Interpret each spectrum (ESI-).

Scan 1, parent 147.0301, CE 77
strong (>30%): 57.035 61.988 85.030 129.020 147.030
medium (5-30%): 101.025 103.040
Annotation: Level 2: 2-Hydroxyglutaric acid | C5H8O5 | [M-H]- | C(O)(CCC(=O)O)C(=O)O Isomers are not excluded. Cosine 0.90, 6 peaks. It comes off at 12.9 min.
Annotated peaks: m/z 147.030 C5H7O5- precursor; m/z 129.020 C5H5O4- loss of H2O; m/z 103.040 C4H7O3- loss of CO2; m/z 101.025 C4H5O3- loss of CH2O2; m/z 85.030 C4H5O2- loss of CH2O3; m/z 57.035 C3H5O- loss of C2H2O4

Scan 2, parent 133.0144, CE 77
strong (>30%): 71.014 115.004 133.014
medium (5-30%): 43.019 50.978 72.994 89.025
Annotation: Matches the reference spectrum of Malic acid. Formula C4H6O5, ion [M-H]-, structure O=C(O)CC(O)C(=O)O. Stereochemistry is not determined. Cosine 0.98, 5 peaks. It comes off at 13.0 min.
Annotated peaks: m/z 133.014 C4H5O5- precursor; m/z 115.004 C4H3O4- loss of H2O; m/z 89.025 C3H5O3- loss of CO2; m/z 72.994 C2HO3- loss of C2H4O2; m/z 71.014 C3H3O2- loss of CH2O3; m/z 43.019 C2H3O- loss of C2H2O4

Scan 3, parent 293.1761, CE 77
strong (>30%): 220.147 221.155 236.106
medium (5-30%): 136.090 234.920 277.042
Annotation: Formula only (level 4): ion C17H25O4-; adduct uncertain. It comes off at 12.9 min.
Annotated peaks: m/z 236.106 C13H16O4-•; m/z 221.155 C14H21O2- loss of C3H4O2; m/z 220.147 C14H20O2-•

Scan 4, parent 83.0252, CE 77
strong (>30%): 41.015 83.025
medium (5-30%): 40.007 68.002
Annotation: C3H3N2O-; most likely C3H4N2O as [M-H]-. No structure assigned. (p = 0.99). It comes off at 12.8 min.
Annotated peaks: m/z 83.025 C3H3N2O- precursor; m/z 68.002 C2N2O-•
Candidates for C3H4N2O [M-H]-, with the chance of each: N-cyanoacetamide, CC(=O)NC#N (43%); none of these (57%)

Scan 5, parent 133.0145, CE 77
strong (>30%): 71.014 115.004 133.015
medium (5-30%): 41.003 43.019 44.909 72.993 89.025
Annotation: Level 2: Malic acid | C4H6O5 | [M-H]- | O=C(O)CC(O)C(=O)O. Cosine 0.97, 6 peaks. It comes off at 12.9 min.
Annotated peaks: m/z 133.015 C4H5O5- precursor; m/z 115.004 C4H3O4- loss of H2O; m/z 89.025 C3H5O3- loss of CO2; m/z 72.993 C2HO3- loss of C2H4O2; m/z 71.014 C3H3O2- loss of CH2O3; m/z 43.019 C2H3O- loss of C2H2O4; m/z 41.003 C2HO- loss of C2H4O4

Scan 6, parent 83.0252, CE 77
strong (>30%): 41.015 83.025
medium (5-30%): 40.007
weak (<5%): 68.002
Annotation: C3H3N2O-; most likely C3H4N2O as [M-H]-. No structure assigned. (p = 0.99). It comes off at 13.0 min.
Annotated peaks: m/z 83.025 C3H3N2O- precursor; m/z 68.002 C2N2O-•
Candidates for C3H4N2O [M-H]-, with the chance of each: N-cyanoacetamide, CC(=O)NC#N (43%); none of these (57%)

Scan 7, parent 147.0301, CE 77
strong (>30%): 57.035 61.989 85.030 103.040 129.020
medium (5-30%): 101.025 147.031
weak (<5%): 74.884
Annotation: [M-H]-, C5H8O5, O=C(O)CCC(O)C(=O)O, 2-Hydroxyglutaric acid [level 2]. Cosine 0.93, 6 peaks. It comes off at 12.9 min.
Annotated peaks: m/z 147.031 C5H7O5- precursor; m/z 129.020 C5H5O4- loss of H2O; m/z 103.040 C4H7O3- loss of CO2; m/z 101.025 C4H5O3- loss of CH2O2; m/z 85.030 C4H5O2- loss of CH2O3; m/z 57.035 C3H5O- loss of C2H2O4

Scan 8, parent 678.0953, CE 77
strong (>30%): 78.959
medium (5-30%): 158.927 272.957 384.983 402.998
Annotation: C20H30N3O19P2-; most likely C20H31N3O19P2 as [M-H]-. No structure assigned. Class: Pyrimidine nucleotides. (p = 0.94). It comes off at 13.0 min.
Annotated peaks: m/z 272.957 C5H7O9P2-; m/z 78.959 O3P-
Candidates for C20H31N3O19P2 [M-H]-, with the chance of each: UDP-N-acetylmuramic acid, CC(=O)NC1C(OP(=O)(O)OP(=O)(O)OCC2OC(n3ccc(=O)[nH]c3=O)C(O)C2O)OC(CO)C(O)C1OC(C)C(=O)O (46%); CC(=O)NC1C(OP(=O)(O)OP(=O)(O)OCC2OC(n3ccc(=O)[nH]c3=O)C(O)C2O)OC(CO)C(O)C1OC(=O)CCO (8%); CC(=O)NC1C(O)OC(CO)C(OP(=O)(OCC2OC(n3ccc(=O)[nH]c3=O)C(O)C2O)OP(=O)(O)O)C1OC(C)C(=O)O (4%); CC(=O)NC1C(O)OC(CO)C(O)C1OC(C)C(=O)OCC1OC(n2ccc(=O)[nH]c2=O)C(O)C1OP(=O)(O)OP(=O)(O)O (3%); none of these (39%)

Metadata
Organism: Escherichia coli
Mass spectrometer: Thermo Orbitrap Exploris 240
Preparation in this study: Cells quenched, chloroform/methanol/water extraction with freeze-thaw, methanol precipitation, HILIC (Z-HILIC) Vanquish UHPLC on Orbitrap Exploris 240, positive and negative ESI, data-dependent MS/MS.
This injection: time: 2 h; dose: 4x MIC; strain: clinical isolate; material: bacterial cell pellet
Project: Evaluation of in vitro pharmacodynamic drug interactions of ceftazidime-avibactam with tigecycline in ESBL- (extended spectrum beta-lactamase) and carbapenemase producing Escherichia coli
